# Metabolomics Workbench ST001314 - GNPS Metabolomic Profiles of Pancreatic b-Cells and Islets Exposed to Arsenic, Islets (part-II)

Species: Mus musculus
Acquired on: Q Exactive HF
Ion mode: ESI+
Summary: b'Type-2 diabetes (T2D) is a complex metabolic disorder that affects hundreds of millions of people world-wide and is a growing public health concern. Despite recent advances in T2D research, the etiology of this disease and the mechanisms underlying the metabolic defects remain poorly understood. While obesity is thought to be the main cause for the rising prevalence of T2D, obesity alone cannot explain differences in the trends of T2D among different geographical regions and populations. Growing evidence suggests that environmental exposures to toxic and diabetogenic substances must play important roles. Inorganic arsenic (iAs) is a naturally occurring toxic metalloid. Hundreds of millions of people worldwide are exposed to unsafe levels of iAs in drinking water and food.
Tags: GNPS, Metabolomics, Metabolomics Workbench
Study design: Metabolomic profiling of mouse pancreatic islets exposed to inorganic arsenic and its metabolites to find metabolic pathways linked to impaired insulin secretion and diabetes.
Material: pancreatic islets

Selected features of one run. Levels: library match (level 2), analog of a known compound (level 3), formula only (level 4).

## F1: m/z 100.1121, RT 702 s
55.018(4%)|55.054(41%) C4H7+|56.050(6%) C3H6N+|59.049(8%)|70.065(6%) C4H8N+|72.044(5%)|72.081(5%) C4H10N+|83.049(6%)|83.085(100%) C6H11+|100.112(39%) precursor
Result: Composition C6H14N+; not identified further. Class: Organonitrogen compounds. Estimated probability 1.00.

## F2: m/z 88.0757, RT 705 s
56.050(3%) C3H6N+|56.965(3%)|57.034(8%) C3H5O+|58.065(8%) C3H8N+|60.081(27%) C3H10N+|70.065(21%) C4H8N+|70.073(4%)|71.013(12%)|72.044(5%) C3H6NO+|72.998(6%)|88.076(100%) precursor
Result: Likely formula C4H9NO ([M+H]+, ion C4H10NO+). Estimated probability 0.97.
Structure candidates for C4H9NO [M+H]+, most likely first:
- Dimethylacetamide, CC(=O)N(C)C, p=0.31
- Isobutyramide, CC(C)C(N)=O, p=0.06
- something else, p=0.63

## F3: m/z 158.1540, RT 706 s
57.070(3%) C4H9+|58.065(1%) C3H8N+|71.085(1%) C5H11+|72.044(1%) C3H6NO+|74.060(1%) C3H8NO+|88.076(7%) C4H10NO+|90.976(3%)|102.091(16%) C5H12NO+|113.019(2%)|116.106(1%) C6H14NO+|127.034(4%)|130.982(1%)|131.084(1%)|158.154(100%) precursor
Result: Likely formula C9H19NO ([M+H]+, ion C9H20NO+). Estimated probability 0.93.

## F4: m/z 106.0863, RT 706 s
60.044(8%) C2H6NO+|70.065(52%) C4H8N+|79.054(2%)|88.076(96%) C4H10NO+|91.054(3%)|106.086(100%) precursor
Result: Composition C4H12NO2+; not identified further. Estimated probability 1.00.

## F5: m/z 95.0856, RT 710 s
55.054(10%) C4H7+|67.054(42%) C5H7+|93.070(9%)|95.085(100%) precursor
Result: Composition C7H11+; not identified further. Estimated probability 0.99.

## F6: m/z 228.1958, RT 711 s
67.054(24%) C5H7+|69.069(15%) C5H9+|81.070(38%) C6H9+|83.085(35%) C6H11+|95.085(100%) C7H11+|97.101(26%) C7H13+|109.101(75%) C8H13+|119.085(16%) C9H11+|132.903(21%)|133.101(19%) C10H13+|151.148(14%) C11H19+|175.148(82%) C13H19+|193.158(48%) C13H21O+|211.168(17%)
Result: Composition C13H26NO2+; not identified further. Estimated probability 1.00.

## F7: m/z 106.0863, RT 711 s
60.045(8%) C2H6NO+|70.065(50%) C4H8N+|79.054(3%)|88.076(86%) C4H10NO+|106.086(100%) precursor
Result: [M+H]+ of C4H11NO2: Diethanolamine, OCCNCCO. Class: Organonitrogen compounds. Estimated probability 0.92.
Structure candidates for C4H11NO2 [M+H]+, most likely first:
- Diethanolamine, OCCNCCO, p=0.92
- something else, p=0.08

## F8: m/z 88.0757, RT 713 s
56.050(2%) C3H6N+|57.034(13%) C3H5O+|58.065(10%) C3H8N+|60.081(32%) C3H10N+|70.065(23%) C4H8N+|70.073(4%)|71.013(10%)|72.044(5%) C3H6NO+|72.998(8%)|88.076(100%) precursor
Result: Composition C4H10NO+; not identified further. Estimated probability 1.00.

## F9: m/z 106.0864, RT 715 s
60.044(9%) C2H6NO+|70.065(54%) C4H8N+|79.054(2%)|88.076(87%) C4H10NO+|91.054(2%)|92.045(2%)|106.086(100%) precursor
Result: [M+H]+ of C4H11NO2: Diethanolamine, OCCNCCO. Class: Organonitrogen compounds. Estimated probability 0.92.
Structure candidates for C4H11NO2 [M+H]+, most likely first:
- Diethanolamine, OCCNCCO, p=0.92
- something else, p=0.08

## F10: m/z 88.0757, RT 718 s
57.034(10%) C3H5O+|58.065(8%) C3H8N+|60.081(31%) C3H10N+|70.065(23%) C4H8N+|70.073(5%)|71.013(9%)|72.044(2%) C3H6NO+|72.998(8%)|88.076(100%) precursor
Result: Composition C4H10NO+; not identified further. Estimated probability 1.00.

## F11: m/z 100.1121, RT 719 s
55.054(40%) C4H7+|56.049(7%) C3H6N+|59.049(7%)|70.065(7%) C4H8N+|72.044(3%)|72.081(7%) C4H10N+|83.049(6%)|83.085(100%) C6H11+|100.112(34%) precursor
Result: Composition C6H14N+; not identified further. Class: Organonitrogen compounds. Estimated probability 1.00.

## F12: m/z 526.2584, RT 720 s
76.021(8%) C2H6NS+|130.050(2%)|162.022(11%) C5H8NO3S+|179.049(26%)|203.143(4%)|219.174(100%) C15H23O+|220.177(8%)|233.059(7%)|308.091(38%) C10H18N3O6S+
Result: Likely formula C25H39N3O7S ([M+H]+, ion C25H40N3O7S+). Class: Carboxylic acids and derivatives. Estimated probability 0.95.
Structure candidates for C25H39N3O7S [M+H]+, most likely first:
- CC(C)(C)c1cc(CSCC(NC(=O)CCC(N)C(=O)O)C(=O)NCC(=O)O)cc(C(C)(C)C)c1O, p=0.30
- something else, p=0.70

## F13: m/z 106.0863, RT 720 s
60.044(7%) C2H6NO+|70.065(51%) C4H8N+|88.076(87%) C4H10NO+|89.079(3%)|91.054(2%)|97.958(2%)|106.086(100%) precursor
Result: [M+H]+ of C4H11NO2: Diethanolamine, OCCNCCO. Class: Organonitrogen compounds. Estimated probability 0.92.
Structure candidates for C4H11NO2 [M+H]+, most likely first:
- Diethanolamine, OCCNCCO, p=0.92
- something else, p=0.08

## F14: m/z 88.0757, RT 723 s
56.049(3%) C3H6N+|56.965(3%)|57.034(11%) C3H5O+|58.065(8%) C3H8N+|60.081(30%) C3H10N+|70.065(21%) C4H8N+|70.073(4%)|71.013(12%)|72.044(2%) C3H6NO+|72.998(6%)|88.076(100%) precursor
Result: Likely formula C4H9NO ([M+H]+, ion C4H10NO+). Estimated probability 0.97.
Structure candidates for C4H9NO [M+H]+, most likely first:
- Dimethylacetamide, CC(=O)N(C)C, p=0.31
- Isobutyramide, CC(C)C(N)=O, p=0.06
- something else, p=0.63

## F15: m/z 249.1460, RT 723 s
84.960(2%)|165.048(3%)|174.901(2%)|192.911(3%)|202.896(4%)|203.023(3%)|204.991(1%)|217.120(57%) C12H18NaO2+|218.123(2%)|220.906(13%)|221.032(2%)|231.175(4%)|238.914(2%)|249.146(100%) precursor
Result: Composition C13H22NaO3+; not identified further. Another ion of the same compound would help confirm this. Estimated probability 0.97.

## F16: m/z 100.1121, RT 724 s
55.054(41%) C4H7+|56.050(5%) C3H6N+|59.049(5%)|70.065(9%) C4H8N+|72.045(4%)|83.049(6%)|83.085(100%) C6H11+|86.992(4%)|100.111(37%) precursor
Result: Composition C6H14N+; not identified further. Estimated probability 1.00.

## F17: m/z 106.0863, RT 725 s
54.891(2%)|56.965(3%)|60.044(8%) C2H6NO+|70.065(52%) C4H8N+|79.054(3%)|88.076(94%) C4H10NO+|91.054(3%)|106.086(100%) precursor
Result: [M+H]+ of C4H11NO2: Diethanolamine, OCCNCCO. Estimated probability 0.92.
Structure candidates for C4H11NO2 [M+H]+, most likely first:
- Diethanolamine, OCCNCCO, p=0.92
- something else, p=0.08

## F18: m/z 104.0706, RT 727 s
58.065(100%) C3H8N+|60.081(4%) C3H10N+|71.952(6%)|77.009(5%)|86.060(8%) C4H8NO+|104.069(33%)
Result: Likely formula C4H9NO2 ([M+H]+, ion C4H10NO2+). Estimated probability 0.92.
Structure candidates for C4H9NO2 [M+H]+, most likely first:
- 3-amino-1-hydroxybutan-2-one, CC(N)C(=O)CO, p=0.14
- N-Ethylglycine, CCNCC(=O)O, p=0.04
- Dimethylglycine, CN(C)CC(=O)O, p=0.03
- something else, p=0.79

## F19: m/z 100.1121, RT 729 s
55.054(40%) C4H7+|59.049(9%)|70.065(7%) C4H8N+|72.045(6%)|72.080(5%) C4H10N+|82.027(4%)|83.049(6%)|83.085(100%) C6H11+|84.088(4%)|100.112(42%) precursor
Result: Composition C6H14N+; not identified further. Estimated probability 1.00.

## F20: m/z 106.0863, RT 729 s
56.965(2%)|60.044(8%) C2H6NO+|70.065(54%) C4H8N+|79.054(3%)|88.076(88%) C4H10NO+|91.054(4%)|97.972(2%)|106.086(100%) precursor
Result: [M+H]+ of C4H11NO2: Diethanolamine, OCCNCCO. Estimated probability 0.92.
Structure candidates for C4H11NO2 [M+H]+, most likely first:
- Diethanolamine, OCCNCCO, p=0.92
- something else, p=0.08

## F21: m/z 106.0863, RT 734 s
56.965(3%)|58.065(2%)|60.044(10%) C2H6NO+|68.050(2%)|70.065(54%) C4H8N+|79.053(3%)|88.076(92%) C4H10NO+|89.080(3%)|106.086(100%) precursor
Result: [M+H]+ of C4H11NO2: Diethanolamine, OCCNCCO. Class: Organonitrogen compounds. Estimated probability 0.92.
Structure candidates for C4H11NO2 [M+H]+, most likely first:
- Diethanolamine, OCCNCCO, p=0.92
- something else, p=0.08

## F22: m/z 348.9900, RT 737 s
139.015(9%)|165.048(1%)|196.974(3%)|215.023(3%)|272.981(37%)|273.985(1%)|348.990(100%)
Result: Neutral formula C9H18Cl3O4P ([M+Na]+); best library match Tris(1-chloro-2-propyl)phosphate, SMILES O(C(C)CCl)P(=O)(OC(C)CCl)OC(C)CCl.

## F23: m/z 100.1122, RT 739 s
55.055(40%) C4H7+|56.050(6%) C3H6N+|59.049(8%)|70.065(6%) C4H8N+|72.044(6%)|72.081(4%) C4H10N+|82.066(4%)|83.086(100%) C6H11+|100.112(36%) precursor
Result: Composition C6H14N+; not identified further. Class: Organonitrogen compounds. Estimated probability 1.00.

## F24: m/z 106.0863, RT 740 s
60.045(7%) C2H6NO+|70.065(51%) C4H8N+|79.054(3%)|88.076(90%) C4H10NO+|91.055(4%)|106.086(100%) precursor
Result: [M+H]+ of C4H11NO2: Diethanolamine, OCCNCCO. Class: Organonitrogen compounds. Estimated probability 0.92.
Structure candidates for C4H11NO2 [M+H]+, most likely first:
- Diethanolamine, OCCNCCO, p=0.92
- something else, p=0.08

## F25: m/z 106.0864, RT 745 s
60.044(8%) C2H6NO+|70.065(53%) C4H8N+|79.054(3%)|88.076(87%) C4H10NO+|106.086(100%) precursor
Result: [M+H]+ of C4H11NO2: Diethanolamine, OCCNCCO. Class: Organonitrogen compounds. Estimated probability 0.92.
Structure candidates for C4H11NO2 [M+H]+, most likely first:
- Diethanolamine, OCCNCCO, p=0.92
- something else, p=0.08

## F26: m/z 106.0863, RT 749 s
60.045(7%) C2H6NO+|70.065(55%) C4H8N+|79.055(5%)|88.076(97%) C4H10NO+|89.079(3%)|91.054(2%)|106.086(100%) precursor
Result: [M+H]+ of C4H11NO2: Diethanolamine, OCCNCCO. Class: Organonitrogen compounds. Estimated probability 0.92.
Structure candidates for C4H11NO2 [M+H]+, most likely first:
- Diethanolamine, OCCNCCO, p=0.92
- something else, p=0.08

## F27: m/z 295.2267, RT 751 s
67.054(8%) C5H7+|71.086(12%) C5H11+|81.070(7%) C6H9+|84.960(8%)|93.070(9%) C7H9+|99.080(13%) C6H11O+|133.076(20%)|151.112(12%) C10H15O+|163.032(25%)|174.900(7%)|248.901(14%)|266.911(7%)|277.216(51%) C18H29O2+|295.227(100%) precursor
Result: Composition C18H31O3+; not identified further. Estimated probability 1.00.

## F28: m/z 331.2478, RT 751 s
81.070(11%) C6H9+|85.101(13%) C6H13+|93.070(11%) C7H9+|95.085(19%) C7H11+|98.984(45%)|111.044(14%) C6H7O2+|113.096(20%) C7H13O+|121.101(25%) C9H13+|139.112(17%) C9H15O+|147.117(12%) C11H15+|165.127(12%) C11H17O+|203.126(18%)|277.215(40%) C18H29O2+|295.227(100%) C18H31O3+
Result: Likely formula C18H34O5 ([M+H]+, ion C18H35O5+). Estimated probability 0.93.

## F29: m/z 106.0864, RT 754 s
60.044(8%) C2H6NO+|70.065(55%) C4H8N+|88.076(91%) C4H10NO+|91.054(3%)|106.086(100%) precursor
Result: [M+H]+ of C4H11NO2: Diethanolamine, OCCNCCO. Class: Organonitrogen compounds. Estimated probability 0.92.
Structure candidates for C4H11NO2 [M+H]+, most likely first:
- Diethanolamine, OCCNCCO, p=0.92
- something else, p=0.08

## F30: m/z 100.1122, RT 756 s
52.984(3%)|55.054(51%) C4H7+|59.049(9%)|70.065(10%) C4H8N+|72.044(5%)|72.080(6%) C4H10N+|83.049(6%)|83.086(100%) C6H11+|86.992(5%)|100.112(47%) precursor
Result: Composition C6H14N+; not identified further. Class: Organonitrogen compounds. Estimated probability 1.00.

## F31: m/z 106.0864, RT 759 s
60.045(7%) C2H6NO+|70.065(55%) C4H8N+|79.054(2%)|88.076(90%) C4H10NO+|91.055(4%)|106.086(100%) precursor
Result: [M+H]+ of C4H11NO2: Diethanolamine, OCCNCCO. Class: Organonitrogen compounds. Estimated probability 0.92.
Structure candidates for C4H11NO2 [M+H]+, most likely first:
- Diethanolamine, OCCNCCO, p=0.92
- something else, p=0.08

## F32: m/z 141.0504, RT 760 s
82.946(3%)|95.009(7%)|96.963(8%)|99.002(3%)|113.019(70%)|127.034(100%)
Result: Unknown.

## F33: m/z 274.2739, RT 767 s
70.065(2%)|88.076(5%)|96.081(12%)|101.974(2%)|102.091(2%)|106.086(5%)|138.127(3%)|139.136(67%)|140.143(16%)|160.109(3%)|172.115(3%)|183.912(2%)|256.264(4%) C16H34NO+|274.274(100%) precursor
Result: Composition C16H36NO2+; not identified further. Estimated probability 1.00.
